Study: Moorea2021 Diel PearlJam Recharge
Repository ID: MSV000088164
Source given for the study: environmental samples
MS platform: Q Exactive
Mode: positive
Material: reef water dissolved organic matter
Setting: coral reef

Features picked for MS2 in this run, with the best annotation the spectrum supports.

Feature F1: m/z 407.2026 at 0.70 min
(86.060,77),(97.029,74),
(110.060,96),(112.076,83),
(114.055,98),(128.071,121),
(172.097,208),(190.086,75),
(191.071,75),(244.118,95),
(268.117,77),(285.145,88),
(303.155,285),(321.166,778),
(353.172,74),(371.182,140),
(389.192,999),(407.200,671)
Level 4: C17H30N2O9 | [M+H]+.
Peak assignments: 407.200 C17H31N2O9+ (precursor) | 389.192 C17H29N2O8+ (loss of H2O) | 371.182 C17H27N2O7+ (loss of 2 H2O) | 321.166 C13H25N2O7+ (loss of C4H6O2) | 303.155 C13H23N2O6+ | 285.145 C13H21N2O5+ | 244.118 C11H18NO5+ | 191.071 C11H11O3+ | 190.086 C11H12NO2+ | 172.097 C8H14NO3+ | 128.071 C6H10NO2+ | 114.055 C5H8NO2+ | 112.076 C6H10NO+ | 110.060 C6H8NO+ | 97.029 C5H5O2+ | 86.060 C4H8NO+

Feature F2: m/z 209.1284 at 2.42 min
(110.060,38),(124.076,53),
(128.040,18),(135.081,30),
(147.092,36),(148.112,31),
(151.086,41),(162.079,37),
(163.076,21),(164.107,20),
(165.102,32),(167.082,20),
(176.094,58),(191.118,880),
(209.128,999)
Ion formula C11H17N2O2+; adduct and structure open.
Peak assignments: 209.128 C11H17N2O2+ (precursor) | 191.118 C11H15N2O+ (loss of H2O) | 151.086 C8H11N2O+ (loss of C3H6O) | 147.092 C9H11N2+ (loss of C2H6O2) | 124.076 C7H10NO+ (loss of C4H7NO) | 110.060 C6H8NO+ (loss of C5H9NO)

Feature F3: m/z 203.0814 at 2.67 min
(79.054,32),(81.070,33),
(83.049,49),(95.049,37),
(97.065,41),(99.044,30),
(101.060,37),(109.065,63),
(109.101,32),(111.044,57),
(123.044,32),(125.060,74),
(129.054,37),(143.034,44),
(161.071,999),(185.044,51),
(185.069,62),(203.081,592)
Ion formula C11H11N2O2+; adduct and structure open.
Peak assignments: 203.081 C11H11N2O2+ (precursor) | 161.071 C9H9N2O+ (loss of C2H2O) | 125.060 C7H9O2+ (loss of C4H2N2) | 111.044 C6H7O2+ (loss of C5H4N2) | 109.065 C7H9O+ (loss of C4H2N2O) | 83.049 C5H7O+

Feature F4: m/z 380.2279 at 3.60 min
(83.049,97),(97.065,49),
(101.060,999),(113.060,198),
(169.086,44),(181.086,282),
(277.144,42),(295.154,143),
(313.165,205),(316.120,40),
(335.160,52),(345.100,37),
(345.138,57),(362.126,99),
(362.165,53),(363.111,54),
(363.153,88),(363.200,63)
Likely formula C17H30O8 ([M+NH4]+, ion C17H34NO8+).
Peak assignments: 363.200 C17H31O8+ (loss of NH3) | 313.165 C16H25O6+ (loss of CH9NO2) | 295.154 C16H23O5+ (loss of CH11NO3) | 277.144 C16H21O4+ | 181.086 C10H13O3+ | 169.086 C9H13O3+ | 113.060 C6H9O2+ | 101.060 C5H9O2+ | 97.065 C6H9O+ | 83.049 C5H7O+

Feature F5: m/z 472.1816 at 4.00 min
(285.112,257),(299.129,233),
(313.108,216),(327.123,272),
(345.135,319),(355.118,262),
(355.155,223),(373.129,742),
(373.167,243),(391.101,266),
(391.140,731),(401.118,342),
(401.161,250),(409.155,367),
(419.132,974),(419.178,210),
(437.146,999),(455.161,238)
Likely formula C21H26O11 ([M+NH4]+, ion C21H30NO11+).
Peak assignments: 437.146 C21H25O10+ (loss of H2O + NH3) | 373.129 C20H21O7+ (loss of CH9NO4) | 355.118 C20H19O6+ | 327.123 C19H19O5+ | 313.108 C18H17O5+ | 299.129 C18H19O4+

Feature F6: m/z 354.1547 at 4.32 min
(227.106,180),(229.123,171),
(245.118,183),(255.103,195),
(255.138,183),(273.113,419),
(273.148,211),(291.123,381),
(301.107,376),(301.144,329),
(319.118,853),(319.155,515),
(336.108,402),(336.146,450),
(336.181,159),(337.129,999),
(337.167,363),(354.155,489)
Ion formula C17H24NO7+; adduct and structure open.
Peak assignments: 354.155 C17H24NO7+ (precursor) | 337.129 C17H21O7+ (loss of NH3) | 319.118 C17H19O6+ (loss of H2O + NH3) | 301.107 C17H17O5+ (loss of 2 H2O + NH3) | 291.123 C16H19O5+ (loss of CH5NO2) | 273.113 C16H17O4+ (loss of CH7NO3) | 255.103 C16H15O3+ (loss of CH9NO4) | 245.118 C15H17O3+ | 229.123 C15H17O2+ | 227.106 C15H15O2+

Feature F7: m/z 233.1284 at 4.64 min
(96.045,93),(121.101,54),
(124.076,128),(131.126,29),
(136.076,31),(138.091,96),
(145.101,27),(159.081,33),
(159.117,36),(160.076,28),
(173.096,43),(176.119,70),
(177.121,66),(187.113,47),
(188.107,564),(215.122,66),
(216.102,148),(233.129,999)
Ion formula C13H17N2O2+; adduct and structure open.
Peak assignments: 233.129 C13H17N2O2+ (precursor) | 216.102 C13H14NO2+ (loss of NH3) | 188.107 C12H14NO+ (loss of CH3NO) | 173.096 C12H13O+ (loss of CH4N2O) | 160.076 C10H10NO+ (loss of C3H7NO) | 159.117 C12H15+ (loss of CH2N2O2) | 159.081 C11H11O+ (loss of C2H6N2O) | 145.101 C11H13+ (loss of C2H4N2O2) | 138.091 C8H12NO+ (loss of C5H5NO) | 136.076 C8H10NO+ (loss of C5H7NO) | 124.076 C7H10NO+ | 121.101 C9H13+ | 96.045 C5H6NO+

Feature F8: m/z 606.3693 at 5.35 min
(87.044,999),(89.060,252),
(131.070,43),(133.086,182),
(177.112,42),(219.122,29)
Likely formula C26H52O14 ([M+NH4]+, ion C26H56NO14+). Likely class: Carboxylic acids and derivatives.
Chance of each structure for C26H52O14 [M+NH4]+: 0.23 CC(=O)OCCOCCOCCOCCOCCOCCOCCOCCOCCOCCOCCOCCO (in silico) | 0.77 something else
Peak assignments: 177.112 C8H17O4+ | 133.086 C6H13O3+ | 131.070 C6H11O3+ | 89.060 C4H9O2+ | 87.044 C4H7O2+

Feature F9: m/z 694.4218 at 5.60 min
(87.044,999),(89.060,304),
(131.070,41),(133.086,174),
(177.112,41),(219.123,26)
Likely formula C30H60O16 ([M+NH4]+, ion C30H64NO16+). Likely class: Organooxygen compounds.
Chance of each structure for C30H60O16 [M+NH4]+: 0.18 CC(=O)OCCOCCOCCOCCOCCOCCOCCOCCOCCOCCOCCOCCOCCOCCO (in silico) | 0.82 something else
Peak assignments: 177.112 C8H17O4+ | 133.086 C6H13O3+ | 131.070 C6H11O3+ | 89.060 C4H9O2+ | 87.044 C4H7O2+

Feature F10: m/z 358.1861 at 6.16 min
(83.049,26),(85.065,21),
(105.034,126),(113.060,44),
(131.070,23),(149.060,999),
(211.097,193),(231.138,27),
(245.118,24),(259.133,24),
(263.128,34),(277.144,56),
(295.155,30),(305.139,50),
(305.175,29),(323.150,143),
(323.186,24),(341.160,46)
Likely formula C17H24O7 ([M+NH4]+, ion C17H28NO7+). Likely class: Benzene and substituted derivatives.
Peak assignments: 341.160 C17H25O7+ (loss of NH3) | 323.150 C17H23O6+ (loss of H2O + NH3) | 305.139 C17H21O5+ (loss of 2 H2O + NH3) | 277.144 C16H21O4+ (loss of CH7NO3) | 211.097 C11H15O4+ | 149.060 C9H9O2+ | 113.060 C6H9O2+ | 105.034 C7H5O+

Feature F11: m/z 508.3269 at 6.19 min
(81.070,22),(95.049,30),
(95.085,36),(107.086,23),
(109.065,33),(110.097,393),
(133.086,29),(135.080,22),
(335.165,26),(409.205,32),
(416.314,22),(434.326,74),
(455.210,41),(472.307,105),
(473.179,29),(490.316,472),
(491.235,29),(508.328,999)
Ion formula C28H46NO7+; adduct and structure open.
Peak assignments: 508.328 C28H46NO7+ (precursor) | 490.316 C28H44NO6+ (loss of H2O) | 472.307 C28H42NO5+ (loss of 2 H2O) | 434.326 C26H44NO4+ (loss of C2H2O3) | 135.080 C9H11O+ | 110.097 C7H12N+ | 109.065 C7H9O+ | 107.086 C8H11+ | 95.085 C7H11+ | 95.049 C6H7O+ | 81.070 C6H9+

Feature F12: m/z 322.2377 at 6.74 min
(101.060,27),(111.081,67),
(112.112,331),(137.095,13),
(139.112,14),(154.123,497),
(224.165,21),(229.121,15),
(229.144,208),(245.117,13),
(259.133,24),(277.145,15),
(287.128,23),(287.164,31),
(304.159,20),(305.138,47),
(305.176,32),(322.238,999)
Ion formula C19H32NO3+; adduct and structure open.
Peak assignments: 322.238 C19H32NO3+ (precursor) | 224.165 C13H22NO2+ (loss of C6H10O) | 154.123 C9H16NO+ | 112.112 C7H14N+ | 111.081 C7H11O+ | 101.060 C5H9O2+

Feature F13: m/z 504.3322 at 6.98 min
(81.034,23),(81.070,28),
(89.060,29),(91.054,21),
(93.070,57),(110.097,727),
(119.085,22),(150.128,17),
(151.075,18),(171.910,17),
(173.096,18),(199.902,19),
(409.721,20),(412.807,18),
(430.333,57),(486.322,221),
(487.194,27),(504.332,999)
Ion formula C29H46NO6+; adduct and structure open.
Peak assignments: 504.332 C29H46NO6+ (precursor) | 486.322 C29H44NO5+ (loss of H2O) | 110.097 C7H12N+ | 93.070 C7H9+

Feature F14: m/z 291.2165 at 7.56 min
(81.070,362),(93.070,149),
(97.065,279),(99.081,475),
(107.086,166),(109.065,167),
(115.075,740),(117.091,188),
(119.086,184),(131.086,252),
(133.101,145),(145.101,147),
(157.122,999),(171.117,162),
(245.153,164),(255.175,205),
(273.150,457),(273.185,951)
Ion formula C15H31O5+; adduct and structure open. This ion alone may not settle the call.
Peak assignments: 157.122 C9H17O2+ | 145.101 C11H13+ | 133.101 C10H13+ | 131.086 C10H11+ | 119.086 C9H11+ | 117.091 C6H13O2+ | 115.075 C6H11O2+ | 109.065 C7H9O+ | 107.086 C8H11+ | 99.081 C6H11O+ | 97.065 C6H9O+ | 93.070 C7H9+ | 81.070 C6H9+

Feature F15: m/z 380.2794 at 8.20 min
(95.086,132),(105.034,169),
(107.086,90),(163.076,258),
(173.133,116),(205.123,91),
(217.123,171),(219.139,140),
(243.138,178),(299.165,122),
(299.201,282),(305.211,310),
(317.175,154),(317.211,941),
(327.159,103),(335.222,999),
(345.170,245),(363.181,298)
Likely formula C22H34O4 ([M+NH4]+, ion C22H38NO4+).
Peak assignments: 335.222 C20H31O4+ (loss of C2H7N) | 317.211 C20H29O3+ (loss of C2H9NO) | 305.211 C19H29O3+ (loss of C3H9NO) | 299.201 C20H27O2+ (loss of C2H11NO2) | 219.139 C14H19O2+ | 173.133 C13H17+ | 163.076 C10H11O2+ | 107.086 C8H11+ | 105.034 C7H5O+ | 95.086 C7H11+

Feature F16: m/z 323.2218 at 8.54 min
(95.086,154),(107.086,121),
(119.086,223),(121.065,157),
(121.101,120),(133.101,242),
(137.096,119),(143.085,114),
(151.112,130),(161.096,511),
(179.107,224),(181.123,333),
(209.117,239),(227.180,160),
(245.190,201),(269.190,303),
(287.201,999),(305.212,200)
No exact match. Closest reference: aphidicolin, CC1(CO)C(O)CCC2(C)C1CCC1CC3CC12CCC3(O)CO ([M+H-H2O]+ 321.2424), shifted by +1.9793 (+O -CH2). Ion formula C19H31O4+. Treat the relationship as a lead only.
Peak assignments: 305.212 C19H29O3+ (loss of H2O) | 287.201 C19H27O2+ (loss of 2 H2O) | 269.190 C19H25O+ (loss of 3 H2O) | 227.180 C17H23+ (loss of C2H8O4) | 161.096 C11H13O+ | 151.112 C10H15O+ | 143.085 C11H11+ | 137.096 C9H13O+ | 133.101 C10H13+ | 121.101 C9H13+ | 121.065 C8H9O+ | 119.086 C9H11+ | 107.086 C8H11+ | 95.086 C7H11+

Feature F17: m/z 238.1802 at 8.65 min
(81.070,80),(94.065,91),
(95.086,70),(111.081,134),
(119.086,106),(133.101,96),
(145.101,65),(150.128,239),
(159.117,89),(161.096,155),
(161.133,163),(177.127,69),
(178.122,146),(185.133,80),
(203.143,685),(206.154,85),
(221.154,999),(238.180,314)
Ion formula C14H24NO2+; adduct and structure open.
Peak assignments: 238.180 C14H24NO2+ (precursor) | 221.154 C14H21O2+ (loss of NH3) | 206.154 C13H20NO+ (loss of CH4O) | 203.143 C14H19O+ (loss of H2O + NH3) | 185.133 C14H17+ (loss of 2 H2O + NH3) | 178.122 C11H16NO+ (loss of C3H8O) | 177.127 C12H17O+ (loss of C2H7NO) | 161.133 C12H17+ (loss of C2H7NO2) | 161.096 C11H13O+ (loss of C3H11NO) | 159.117 C12H15+ (loss of C2H9NO2) | 150.128 C10H16N+ (loss of C4H8O2) | 145.101 C11H13+ (loss of C3H11NO2) | 133.101 C10H13+ | 119.086 C9H11+ | 111.081 C7H11O+ | 95.086 C7H11+ | 94.065 C6H8N+ | 81.070 C6H9+

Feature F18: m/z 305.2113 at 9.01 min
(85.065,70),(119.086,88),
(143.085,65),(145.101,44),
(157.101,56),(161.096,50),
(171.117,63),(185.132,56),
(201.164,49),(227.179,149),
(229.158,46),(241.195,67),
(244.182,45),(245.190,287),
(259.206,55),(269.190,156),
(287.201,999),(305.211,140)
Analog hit: 17alpha-hydroxyprogesterone | CC(=O)C1(O)CCC2C3CC=C4CC(=O)CCC4(C)C3CCC21C | [M+H]+ | delta -26.0157 | -C2H2. Ion C19H29O3+, neutral C19H28O3. The link is tentative.
Peak assignments: 305.211 C19H29O3+ (precursor) | 287.201 C19H27O2+ (loss of H2O) | 269.190 C19H25O+ (loss of 2 H2O) | 259.206 C18H27O+ (loss of CH2O2) | 245.190 C17H25O+ (loss of C2H4O2) | 241.195 C18H25+ (loss of CH2O2 + H2O) | 229.158 C16H21O+ (loss of C3H8O2) | 227.179 C17H23+ (loss of C2H6O3) | 201.164 C15H21+ | 185.132 C14H17+ | 171.117 C13H15+ | 157.101 C12H13+ | 145.101 C11H13+ | 119.086 C9H11+

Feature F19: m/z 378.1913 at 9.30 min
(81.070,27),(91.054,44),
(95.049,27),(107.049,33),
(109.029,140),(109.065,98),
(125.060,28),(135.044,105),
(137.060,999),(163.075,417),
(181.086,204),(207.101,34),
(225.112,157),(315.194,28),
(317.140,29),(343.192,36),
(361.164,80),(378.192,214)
Ion formula C20H28NO6+; adduct and structure open. Likely class: Organooxygen compounds.
Peak assignments: 378.192 C20H28NO6+ (precursor) | 361.164 C20H25O6+ (loss of NH3) | 225.112 C12H17O4+ | 181.086 C10H13O3+ | 163.075 C10H11O2+ | 137.060 C8H9O2+ | 135.044 C8H7O2+ | 109.065 C7H9O+ | 109.029 C6H5O2+ | 91.054 C7H7+

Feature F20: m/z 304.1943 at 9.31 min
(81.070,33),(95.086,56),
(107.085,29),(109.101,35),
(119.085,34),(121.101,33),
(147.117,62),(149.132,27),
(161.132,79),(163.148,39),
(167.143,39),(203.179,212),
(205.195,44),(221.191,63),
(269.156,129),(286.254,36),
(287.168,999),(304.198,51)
Ion formula C15H30NO3S+; adduct and structure open.
Peak assignments: 304.198 C15H30NO3S+ (precursor) | 287.168 C15H27O3S+ (loss of NH3) | 269.156 C15H25O2S+ (loss of H2O + NH3) | 221.191 C15H25O+ (loss of H5NO2S) | 205.195 C15H25+ (loss of H5NO3S) | 203.179 C15H23+ | 161.132 C12H17+ | 147.117 C11H15+ | 95.086 C7H11+

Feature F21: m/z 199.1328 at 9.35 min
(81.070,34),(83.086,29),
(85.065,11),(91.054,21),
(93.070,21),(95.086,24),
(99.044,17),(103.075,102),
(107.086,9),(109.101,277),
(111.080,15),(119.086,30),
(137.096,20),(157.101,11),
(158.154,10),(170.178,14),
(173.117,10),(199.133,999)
Level 3: related to FA 9:2, with +C2H4O (+44.0262 Da). Ion C11H19O3+, neutral C11H18O3. Treat the relationship as a lead only.
Peak assignments: 199.133 C11H19O3+ (precursor) | 137.096 C9H13O+ (loss of C2H6O2) | 119.086 C9H11+ (loss of C2H8O3) | 111.080 C7H11O+ (loss of C4H8O2) | 109.101 C8H13+ (loss of C3H6O3) | 107.086 C8H11+ (loss of C3H8O3) | 103.075 C5H11O2+ (loss of C6H8O) | 99.044 C5H7O2+ | 95.086 C7H11+ | 93.070 C7H9+ | 91.054 C7H7+ | 85.065 C5H9O+ | 83.086 C6H11+ | 81.070 C6H9+

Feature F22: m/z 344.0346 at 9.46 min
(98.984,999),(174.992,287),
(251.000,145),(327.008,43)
Likely formula C9H18Cl3O4P ([M+NH4]+, ion C9H22Cl3NO4P+). Likely class: Organic phosphoric acids and derivatives.
Chance of each structure for C9H18Cl3O4P [M+NH4]+: 0.30 Tris(1-chloro-2-propyl)phosphate, CC(CCl)OP(=O)(OC(C)CCl)OC(C)CCl | 0.07 Tris(3-chloropropyl) phosphate, O=P(OCCCCl)(OCCCCl)OCCCCl | 0.05 Tris(2-chloropropyl) phosphate, CC(Cl)COP(=O)(OCC(C)Cl)OCC(C)Cl | 0.04 bis(1-chloropropan-2-yl) 2-chloropropyl phosphate, CC(Cl)COP(=O)(OC(C)CCl)OC(C)CCl | 0.54 something else
Peak assignments: 327.008 C9H19Cl3O4P+ (loss of NH3)

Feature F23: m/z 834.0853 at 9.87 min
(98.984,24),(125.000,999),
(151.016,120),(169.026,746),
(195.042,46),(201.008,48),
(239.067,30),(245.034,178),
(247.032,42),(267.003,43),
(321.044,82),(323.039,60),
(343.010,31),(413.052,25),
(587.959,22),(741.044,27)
No annotation.

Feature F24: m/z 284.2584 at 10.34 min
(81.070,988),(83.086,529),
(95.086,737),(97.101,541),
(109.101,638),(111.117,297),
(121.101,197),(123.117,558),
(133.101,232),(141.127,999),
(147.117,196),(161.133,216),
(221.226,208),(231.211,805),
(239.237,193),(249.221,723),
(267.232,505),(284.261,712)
Ion formula C17H34NO2+; adduct and structure open.
Peak assignments: 284.261 C17H34NO2+ (precursor) | 267.232 C17H31O2+ (loss of NH3) | 249.221 C17H29O+ (loss of H2O + NH3) | 239.237 C16H31O+ (loss of CH3NO) | 231.211 C17H27+ (loss of 2 H2O + NH3) | 221.226 C16H29+ (loss of CH5NO2) | 147.117 C11H15+ | 141.127 C9H17O+ | 133.101 C10H13+ | 123.117 C9H15+ | 121.101 C9H13+ | 111.117 C8H15+ | 109.101 C8H13+ | 97.101 C7H13+ | 95.086 C7H11+ | 83.086 C6H11+ | 81.070 C6H9+

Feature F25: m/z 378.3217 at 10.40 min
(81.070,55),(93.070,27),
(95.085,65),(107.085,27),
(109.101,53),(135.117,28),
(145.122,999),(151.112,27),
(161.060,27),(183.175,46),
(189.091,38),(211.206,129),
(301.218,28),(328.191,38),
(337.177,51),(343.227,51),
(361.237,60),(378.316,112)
Ion formula C20H44NO5+; adduct and structure open. This ion alone may not settle the call.
Peak assignments: 183.175 C12H23O+ | 145.122 C8H17O2+ | 109.101 C8H13+ | 95.085 C7H11+ | 81.070 C6H9+

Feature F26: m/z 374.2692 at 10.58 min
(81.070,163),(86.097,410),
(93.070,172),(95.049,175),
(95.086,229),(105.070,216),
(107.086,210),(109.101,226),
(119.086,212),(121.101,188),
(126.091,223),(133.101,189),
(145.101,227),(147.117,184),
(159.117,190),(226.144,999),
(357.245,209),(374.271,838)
Ion formula C23H36NO3+; adduct and structure open.
Peak assignments: 374.271 C23H36NO3+ (precursor) | 226.144 C12H20NO3+ | 159.117 C12H15+ | 147.117 C11H15+ | 145.101 C11H13+ | 133.101 C10H13+ | 126.091 C7H12NO+ | 121.101 C9H13+ | 119.086 C9H11+ | 109.101 C8H13+ | 107.086 C8H11+ | 105.070 C8H9+ | 95.086 C7H11+ | 95.049 C6H7O+ | 93.070 C7H9+ | 86.097 C5H12N+ | 81.070 C6H9+

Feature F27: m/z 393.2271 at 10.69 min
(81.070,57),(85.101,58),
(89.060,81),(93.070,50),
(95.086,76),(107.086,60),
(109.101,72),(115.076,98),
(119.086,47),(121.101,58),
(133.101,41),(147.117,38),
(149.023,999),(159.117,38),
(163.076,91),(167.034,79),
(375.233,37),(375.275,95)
Likely formula C22H32O6 ([M+H]+, ion C22H33O6+).
Peak assignments: 167.034 C8H7O4+ | 163.076 C10H11O2+ | 149.023 C8H5O3+ | 133.101 C10H13+ | 121.101 C9H13+ | 119.086 C9H11+ | 115.076 C6H11O2+ | 109.101 C8H13+ | 107.086 C8H11+ | 95.086 C7H11+ | 93.070 C7H9+ | 85.101 C6H13+ | 81.070 C6H9+

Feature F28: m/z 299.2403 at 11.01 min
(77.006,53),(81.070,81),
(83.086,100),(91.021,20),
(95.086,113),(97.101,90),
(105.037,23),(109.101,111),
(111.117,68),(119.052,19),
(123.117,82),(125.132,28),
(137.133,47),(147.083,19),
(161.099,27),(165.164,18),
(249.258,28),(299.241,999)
Likely formula C18H34OS ([M+H]+, ion C18H35OS+).
Peak assignments: 299.241 C18H35OS+ (precursor) | 249.258 C18H33+ (loss of H2OS) | 165.164 C12H21+ | 161.099 C8H17OS+ | 147.083 C7H15OS+ | 137.133 C10H17+ | 125.132 C9H17+ | 123.117 C9H15+ | 119.052 C5H11OS+ | 111.117 C8H15+ | 109.101 C8H13+ | 105.037 C4H9OS+ | 97.101 C7H13+ | 95.086 C7H11+ | 91.021 C3H7OS+ | 83.086 C6H11+ | 81.070 C6H9+ | 77.006 C2H5OS+

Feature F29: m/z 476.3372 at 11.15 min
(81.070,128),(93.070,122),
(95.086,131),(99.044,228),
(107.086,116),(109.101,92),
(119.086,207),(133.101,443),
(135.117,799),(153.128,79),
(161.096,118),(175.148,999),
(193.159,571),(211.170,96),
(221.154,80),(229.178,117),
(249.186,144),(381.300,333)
Tentative composition C28H46NO5+.
Peak assignments: 381.300 C23H41O4+ (loss of C5H5NO) | 249.186 C16H25O2+ | 221.154 C14H21O2+ | 211.170 C13H23O2+ | 193.159 C13H21O+ | 175.148 C13H19+ | 161.096 C11H13O+ | 153.128 C10H17O+ | 135.117 C10H15+ | 133.101 C10H13+ | 119.086 C9H11+ | 109.101 C8H13+ | 107.086 C8H11+ | 99.044 C5H7O2+ | 95.086 C7H11+ | 93.070 C7H9+ | 81.070 C6H9+

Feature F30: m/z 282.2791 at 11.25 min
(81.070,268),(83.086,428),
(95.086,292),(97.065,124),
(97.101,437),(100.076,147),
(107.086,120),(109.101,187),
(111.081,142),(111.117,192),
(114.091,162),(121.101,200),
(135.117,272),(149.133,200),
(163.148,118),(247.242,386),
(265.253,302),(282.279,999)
Ion formula C18H36NO+; adduct and structure open. Likely class: Fatty Acyls. Possibly formed in the source.
Peak assignments: 282.279 C18H36NO+ (precursor) | 265.253 C18H33O+ (loss of NH3) | 247.242 C18H31+ (loss of H2O + NH3) | 149.133 C11H17+ | 135.117 C10H15+ | 121.101 C9H13+ | 114.091 C6H12NO+ | 111.117 C8H15+ | 111.081 C7H11O+ | 109.101 C8H13+ | 107.086 C8H11+ | 100.076 C5H10NO+ | 97.101 C7H13+ | 97.065 C6H9O+ | 95.086 C7H11+ | 83.086 C6H11+ | 81.070 C6H9+

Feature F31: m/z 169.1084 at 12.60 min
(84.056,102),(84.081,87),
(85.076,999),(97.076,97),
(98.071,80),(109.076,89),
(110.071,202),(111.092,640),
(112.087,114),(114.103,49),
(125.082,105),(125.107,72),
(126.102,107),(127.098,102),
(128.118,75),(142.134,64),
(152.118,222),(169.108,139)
Ion formula C7H13N4O+; adduct and structure open.
Peak assignments: 169.108 C7H13N4O+ (precursor) | 127.098 C5H11N4+ (loss of C2H2O) | 126.102 C6H12N3+ (loss of HNCO) | 125.082 C5H9N4+ (loss of C2H4O) | 114.103 C5H12N3+ (loss of C2HNO) | 112.087 C5H10N3+ (loss of C2H3NO) | 111.092 C6H11N2+ (loss of CH2N2O) | 110.071 C5H8N3+ (loss of C2H5NO) | 109.076 C6H9N2+ (loss of CH4N2O) | 98.071 C4H8N3+ (loss of C3H5NO) | 97.076 C5H9N2+ (loss of C2H4N2O) | 85.076 C4H9N2+ (loss of C3H4N2O) | 84.081 C5H10N+ (loss of C2H3N3O) | 84.056 C3H6N3+ (loss of C4H7NO)

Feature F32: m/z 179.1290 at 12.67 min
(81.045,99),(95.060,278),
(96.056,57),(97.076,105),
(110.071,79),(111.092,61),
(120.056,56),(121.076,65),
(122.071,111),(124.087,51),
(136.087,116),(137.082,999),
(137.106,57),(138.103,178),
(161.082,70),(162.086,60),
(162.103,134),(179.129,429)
Ion formula C9H15N4+; adduct and structure open.
Peak assignments: 179.129 C9H15N4+ (precursor) | 162.103 C9H12N3+ (loss of NH3) | 138.103 C7H12N3+ (loss of C2H3N) | 137.082 C6H9N4+ (loss of C3H6) | 136.087 C7H10N3+ (loss of C2H5N) | 124.087 C6H10N3+ (loss of C3H5N) | 122.071 C6H8N3+ (loss of C3H7N) | 121.076 C7H9N2+ (loss of C2H6N2) | 120.056 C6H6N3+ (loss of C3H9N) | 111.092 C6H11N2+ (loss of C3H4N2) | 110.071 C5H8N3+ (loss of C4H7N) | 97.076 C5H9N2+ (loss of C4H6N2) | 96.056 C4H6N3+ (loss of C5H9N) | 95.060 C5H7N2+ (loss of C4H8N2) | 81.045 C4H5N2+ (loss of C5H10N2)
